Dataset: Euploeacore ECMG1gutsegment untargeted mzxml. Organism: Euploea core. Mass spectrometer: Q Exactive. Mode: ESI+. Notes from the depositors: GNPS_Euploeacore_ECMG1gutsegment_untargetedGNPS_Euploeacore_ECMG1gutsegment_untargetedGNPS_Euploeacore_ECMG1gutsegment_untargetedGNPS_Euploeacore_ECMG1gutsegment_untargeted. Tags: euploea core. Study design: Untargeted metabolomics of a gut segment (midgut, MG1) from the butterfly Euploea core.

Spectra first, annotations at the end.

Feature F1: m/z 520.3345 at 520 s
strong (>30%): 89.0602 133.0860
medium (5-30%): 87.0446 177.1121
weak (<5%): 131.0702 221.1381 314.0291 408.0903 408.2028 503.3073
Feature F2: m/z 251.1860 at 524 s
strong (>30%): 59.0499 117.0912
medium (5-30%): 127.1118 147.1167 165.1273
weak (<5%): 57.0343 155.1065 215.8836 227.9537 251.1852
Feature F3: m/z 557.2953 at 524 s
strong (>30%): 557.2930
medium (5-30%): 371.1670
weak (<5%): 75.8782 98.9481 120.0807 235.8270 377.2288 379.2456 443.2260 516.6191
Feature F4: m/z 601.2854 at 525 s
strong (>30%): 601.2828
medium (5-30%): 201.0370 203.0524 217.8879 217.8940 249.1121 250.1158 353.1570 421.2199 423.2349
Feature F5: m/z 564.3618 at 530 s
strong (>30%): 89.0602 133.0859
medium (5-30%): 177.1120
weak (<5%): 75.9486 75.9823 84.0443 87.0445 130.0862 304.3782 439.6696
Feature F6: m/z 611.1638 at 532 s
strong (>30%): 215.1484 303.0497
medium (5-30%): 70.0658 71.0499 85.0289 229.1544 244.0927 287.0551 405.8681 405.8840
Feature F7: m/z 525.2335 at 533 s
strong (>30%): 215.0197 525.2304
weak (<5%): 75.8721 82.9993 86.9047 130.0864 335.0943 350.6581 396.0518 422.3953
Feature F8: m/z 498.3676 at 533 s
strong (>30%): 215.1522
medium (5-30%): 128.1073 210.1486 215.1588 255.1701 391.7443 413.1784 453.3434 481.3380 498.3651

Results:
F1 (520.3345): Formula C22H46O12, ion [M+NH4]+. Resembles undecaethylene glycol (OCCOCCOCCOCCOCCOCCOCCOCCOCCOCCOCCO) but not peak for peak; possibly an isomer.
Peaks:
  503.3073 C22H47O12+ (loss of NH3)
  221.1381 C10H21O5+
  177.1121 C8H17O4+
  133.0860 C6H13O3+
  131.0702 C6H11O3+
  89.0602 C4H9O2+
  87.0446 C4H7O2+
F2 (251.1860): Likely formula C12H26O5 ([M+H]+, ion C12H27O5+). Likely class: Organooxygen compounds.
Ranked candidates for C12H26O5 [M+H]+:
  48% Tetrapropylene glycol, CC(O)COC(C)COC(C)COC(C)CO
  5% CC(O)COCC(C)OC(C)COCC(C)O
  4% 1-[2-[2-(2-hydroxypropoxy)propoxy]propoxy]propan-2-ol, CC(O)COCC(C)OCC(C)OCC(C)O
  4% CC(O)COC(C)COCC(C)OCC(C)O
  39% other
Peaks:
  251.1852 C12H27O5+ (precursor)
  165.1273 C11H17O+ (loss of CH10O4)
  147.1167 C11H15+
  127.1118 C8H15O+
  117.0912 C6H13O2+
  59.0499 C3H7O+
  57.0343 C3H5O+
F3 (557.2953): Unassigned.
F4 (601.2854): Unknown.
F5 (564.3618): C24H50O13, seen as [M+NH4]+; assigned to dodecaethylene glycol, OCCOCCOCCOCCOCCOCCOCCOCCOCCOCCOCCOCCO. (p = 0.94).
Ranked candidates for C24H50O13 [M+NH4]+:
  94% dodecaethylene glycol, OCCOCCOCCOCCOCCOCCOCCOCCOCCOCCOCCOCCO
  6% other
Peaks:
  177.1120 C8H17O4+
  133.0859 C6H13O3+
  89.0602 C4H9O2+
  87.0445 C4H7O2+
F6 (611.1638): Composition C27H31O16+; not identified further. (p = 0.97).
Peaks:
  303.0497 C15H11O7+
  287.0551 C15H11O6+
  85.0289 C4H5O2+
  71.0499 C4H7O+
F7 (525.2335): Unassigned.
F8 (498.3676): Unassigned.
